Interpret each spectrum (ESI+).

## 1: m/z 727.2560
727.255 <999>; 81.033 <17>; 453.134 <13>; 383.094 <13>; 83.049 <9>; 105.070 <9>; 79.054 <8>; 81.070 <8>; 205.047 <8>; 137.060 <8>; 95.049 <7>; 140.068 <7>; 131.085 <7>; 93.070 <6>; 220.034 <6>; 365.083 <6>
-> C35H44NaO15+; most likely C35H44O15 as [M+Na]+. No structure assigned. (p = 0.92). Retention 3.9 min.
Peak formulas, by exact mass: 79.054: C6H7+; 81.033: C5H5O+; 81.070: C6H9+; 83.049: C5H7O+; 93.070: C7H9+; 95.049: C6H7O+; 105.070: C8H9+; 131.085: C10H11+; 137.060: C8H9O2+; 205.047: C9H10NaO4+; 220.034: C9H9NaO5+•; 383.094: C15H20NaO10+; 727.255: precursor

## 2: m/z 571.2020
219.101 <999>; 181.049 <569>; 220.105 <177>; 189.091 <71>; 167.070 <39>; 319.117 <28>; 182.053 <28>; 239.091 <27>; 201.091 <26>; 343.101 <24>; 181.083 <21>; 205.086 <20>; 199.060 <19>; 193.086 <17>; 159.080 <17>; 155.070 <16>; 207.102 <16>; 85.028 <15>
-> Composition C26H35O14+; not identified further. (p = 0.96). Retention 3.0 min.
Peak formulas, by exact mass: 181.049: C9H9O4+; 189.091: C12H13O2+; 219.101: C13H15O3+

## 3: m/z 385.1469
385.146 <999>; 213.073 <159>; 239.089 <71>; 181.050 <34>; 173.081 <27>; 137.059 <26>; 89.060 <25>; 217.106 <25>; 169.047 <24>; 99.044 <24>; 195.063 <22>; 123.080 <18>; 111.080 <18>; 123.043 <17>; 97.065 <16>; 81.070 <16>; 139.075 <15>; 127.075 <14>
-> C16H26NaO9+; most likely C16H26O9 as [M+Na]+. No structure assigned. Likely class: Carboxylic acids and derivatives. (p = 0.96). Retention 3.7 min.
Peak formulas, by exact mass: 81.070: C6H9+; 89.060: C4H9O2+; 97.065: C6H9O+; 99.044: C5H7O2+; 111.080: C7H11O+; 123.080: C8H11O+; 127.075: C7H11O2+; 137.059: C8H9O2+; 139.075: C8H11O2+; 169.047: C6H10NaO4+; 173.081: C8H13O4+; 181.050: C9H9O4+; 195.063: C8H12NaO4+; 213.073: C8H14NaO5+; 217.106: C10H17O5+; 239.089: C10H16NaO5+; 385.146: precursor

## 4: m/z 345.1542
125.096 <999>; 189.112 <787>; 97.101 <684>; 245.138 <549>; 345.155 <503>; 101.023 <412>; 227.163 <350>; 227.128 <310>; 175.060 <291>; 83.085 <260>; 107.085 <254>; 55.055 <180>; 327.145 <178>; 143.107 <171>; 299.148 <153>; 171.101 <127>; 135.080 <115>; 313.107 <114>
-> Composition C16H25O8+; not identified further. Likely class: Carboxylic acids and derivatives. (p = 0.99). Retention 3.8 min.
Peak formulas, by exact mass: 55.055: C4H7+; 83.085: C6H11+; 97.101: C7H13+; 101.023: C4H5O3+; 107.085: C8H11+; 125.096: C8H13O+; 135.080: C9H11O+; 143.107: C8H15O2+; 171.101: C9H15O3+; 175.060: C7H11O5+; 189.112: C9H17O4+; 227.128: C12H19O4+; 227.163: C13H23O3+; 245.138: C12H21O5+; 299.148: C15H23O6+ loss of CH2O2; 345.155: precursor

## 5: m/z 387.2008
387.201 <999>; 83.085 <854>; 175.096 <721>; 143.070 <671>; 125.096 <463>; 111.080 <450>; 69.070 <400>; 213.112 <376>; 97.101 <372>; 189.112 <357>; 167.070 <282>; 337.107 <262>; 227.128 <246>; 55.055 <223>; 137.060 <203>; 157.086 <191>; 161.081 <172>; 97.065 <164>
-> Composition C19H31O8+; not identified further. (p = 0.96). Retention 4.3 min.
Peak formulas, by exact mass: 55.055: C4H7+; 69.070: C5H9+; 83.085: C6H11+; 97.065: C6H9O+; 97.101: C7H13+; 111.080: C7H11O+; 125.096: C8H13O+; 137.060: C8H9O2+; 143.070: C7H11O3+; 157.086: C8H13O3+; 161.081: C7H13O4+; 167.070: C9H11O3+; 175.096: C8H15O4+; 189.112: C9H17O4+; 213.112: C11H17O4+; 227.128: C12H19O4+; 387.201: precursor

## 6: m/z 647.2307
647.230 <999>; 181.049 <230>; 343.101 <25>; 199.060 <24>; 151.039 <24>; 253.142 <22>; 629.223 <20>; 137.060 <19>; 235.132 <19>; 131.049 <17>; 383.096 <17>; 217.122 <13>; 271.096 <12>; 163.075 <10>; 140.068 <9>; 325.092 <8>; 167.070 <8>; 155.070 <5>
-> C30H40NaO14+; most likely C30H40O14 as [M+Na]+. No structure assigned. (p = 0.91). Retention 3.7 min.
Ranked candidates for C30H40O14 [M+Na]+: COc1cc(C(=O)OCC2OC(OC3CC4(C)COC(C)(C3)C4(O)C=CC(C)=CC(=O)O)C(O)C(O)C2O)cc(OC)c1O (0.40); none of these (0.60)
Peak formulas, by exact mass: 131.049: C9H7O+; 137.060: C8H9O2+; 151.039: C8H7O3+; 163.075: C10H11O2+; 181.049: C9H9O4+; 199.060: C9H11O5+; 217.122: C14H17O2+; 235.132: C14H19O3+; 253.142: C14H21O4+; 271.096: C16H15O4+; 343.101: C13H20NaO9+; 383.096: C17H19O10+; 647.230: precursor

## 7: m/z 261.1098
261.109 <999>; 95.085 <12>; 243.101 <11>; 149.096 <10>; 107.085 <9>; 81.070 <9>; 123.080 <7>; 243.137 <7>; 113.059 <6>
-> C13H18NaO4+; most likely C13H18O4 as [M+Na]+. No structure assigned. (p = 0.93). Retention 4.4 min.
Ranked candidates for C13H18O4 [M+Na]+: CC12CCC(=O)C(CCC(=O)O)C1CCC2=O (0.11); none of these (0.89)
Peak formulas, by exact mass: 81.070: C6H9+; 95.085: C7H11+; 107.085: C8H11+; 113.059: C6H9O2+; 123.080: C8H11O+; 149.096: C10H13O+; 261.109: precursor

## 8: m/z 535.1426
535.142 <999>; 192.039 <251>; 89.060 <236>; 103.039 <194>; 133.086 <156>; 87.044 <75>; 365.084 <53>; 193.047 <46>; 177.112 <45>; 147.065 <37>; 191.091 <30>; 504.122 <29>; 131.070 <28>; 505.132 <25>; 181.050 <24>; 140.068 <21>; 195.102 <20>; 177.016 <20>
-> C23H28NaO13+; most likely C23H28O13 as [M+Na]+. No structure assigned. Likely class: Tannins. (p = 0.94). Retention 3.1 min.
Ranked candidates for C23H28O13 [M+Na]+: COc1cc(OC2OC(COC(=O)c3cc(OC)c(O)c(OC)c3)C(O)C(O)C2O)cc(OC)c1O (in silico) (0.15); COc1cc(C(=O)OCC2OC(Oc3c(OC)cc(O)cc3OC)C(O)C(O)C2O)cc(OC)c1O (0.03); COc1cc(C(=O)OCC2OC(Oc3cc(O)c(OC)c(OC)c3)C(O)C(O)C2O)cc(OC)c1O (0.03); none of these (0.79)
Peak formulas, by exact mass: 87.044: C4H7O2+; 89.060: C4H9O2+; 103.039: C4H7O3+; 131.070: C6H11O3+; 133.086: C6H13O3+; 147.065: C6H11O4+; 177.016: C7H6NaO4+; 177.112: C8H17O4+; 181.050: C9H9O4+; 191.091: C8H15O5+; 192.039: C8H9NaO4+•; 193.047: C8H10NaO4+; 195.102: C11H15O3+; 365.084: C15H18NaO9+; 504.122: C22H25NaO12+•; 505.132: C22H26NaO12+ loss of CH2O; 535.142: precursor

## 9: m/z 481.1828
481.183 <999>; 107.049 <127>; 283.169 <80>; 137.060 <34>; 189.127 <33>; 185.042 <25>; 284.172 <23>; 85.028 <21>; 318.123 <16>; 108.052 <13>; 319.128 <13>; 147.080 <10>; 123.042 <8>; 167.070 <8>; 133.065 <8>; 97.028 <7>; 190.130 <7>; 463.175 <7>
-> C25H30NaO8+; most likely C25H30O8 as [M+Na]+. No structure assigned. (p = 0.97). Retention 4.1 min.
Peak formulas, by exact mass: 85.028: C4H5O2+; 97.028: C5H5O2+; 107.049: C7H7O+; 123.042: C5H8NaO2+; 133.065: C9H9O+; 137.060: C8H9O2+; 147.080: C10H11O+; 167.070: C9H11O3+; 185.042: C6H10NaO5+; 189.127: C13H17O+; 283.169: C19H23O2+; 318.123: C19H19NaO3+•; 481.183: precursor

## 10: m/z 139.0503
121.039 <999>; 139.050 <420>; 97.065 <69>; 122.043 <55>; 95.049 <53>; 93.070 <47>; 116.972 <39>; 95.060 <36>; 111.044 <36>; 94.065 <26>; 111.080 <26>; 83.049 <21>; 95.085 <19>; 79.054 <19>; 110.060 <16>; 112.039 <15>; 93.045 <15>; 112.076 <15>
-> C6H7N2O2+; most likely C6H6N2O2 as [M+H]+. No structure assigned. (p = 0.93). Retention 0.3 min.
Ranked candidates for C6H6N2O2 [M+H]+: Urocanic acid, O=C(O)C=Cc1cnc[nH]1 (0.47); 2-aminonicotinic acid, Nc1ncccc1C(=O)O (0.08); none of these (0.45)
Peak formulas, by exact mass: 121.039: C6H5N2O+ loss of H2O; 139.050: precursor

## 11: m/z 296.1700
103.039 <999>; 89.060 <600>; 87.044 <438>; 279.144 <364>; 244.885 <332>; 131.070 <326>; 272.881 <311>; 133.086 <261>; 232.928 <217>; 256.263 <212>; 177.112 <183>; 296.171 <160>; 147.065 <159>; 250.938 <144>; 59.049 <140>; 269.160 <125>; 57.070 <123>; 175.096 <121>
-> C12H26NO7+; most likely C12H22O7 as [M+NH4]+. No structure assigned. (p = 0.91). Retention 2.4 min.
Ranked candidates for C12H22O7 [M+NH4]+: 1,4,7,10,13,16-hexaoxacyclooctadecan-2-one, O=C1COCCOCCOCCOCCOCCO1 (0.49); none of these (0.51)
Peak formulas, by exact mass: 57.070: C4H9+; 59.049: C3H7O+; 87.044: C4H7O2+; 89.060: C4H9O2+; 103.039: C4H7O3+; 131.070: C6H11O3+; 133.086: C6H13O3+; 147.065: C6H11O4+; 175.096: C8H15O4+; 177.112: C8H17O4+; 269.160: C11H25O7+ loss of HCN; 279.144: C12H23O7+ loss of NH3; 296.171: precursor

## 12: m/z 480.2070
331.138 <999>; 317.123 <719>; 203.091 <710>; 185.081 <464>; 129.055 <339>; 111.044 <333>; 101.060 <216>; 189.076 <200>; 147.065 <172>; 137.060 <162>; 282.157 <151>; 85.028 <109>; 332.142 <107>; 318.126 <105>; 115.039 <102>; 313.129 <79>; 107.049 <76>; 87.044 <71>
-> C20H34NO12+; most likely C20H30O12 as [M+NH4]+. No structure assigned. Likely class: Glycerolipids. (p = 0.98). Retention 3.9 min.
Peak formulas, by exact mass: 85.028: C4H5O2+; 87.044: C4H7O2+; 101.060: C5H9O2+; 107.049: C7H7O+; 111.044: C6H7O2+; 115.039: C5H7O3+; 129.055: C6H9O3+; 137.060: C8H9O2+; 147.065: C6H11O4+; 185.081: C9H13O4+; 189.076: C8H13O5+; 203.091: C9H15O5+; 313.129: C15H21O7+; 317.123: C14H21O8+; 331.138: C15H23O8+

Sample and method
Source given for the study: built environment
MS platform: Q Exactive
This injection: setting: research building; method: C18 positive ESI Q Exactive Plus; extract: 50% ethanol; material: plastic surface swab; surface location: 1st floor directory by grand staircase
Study: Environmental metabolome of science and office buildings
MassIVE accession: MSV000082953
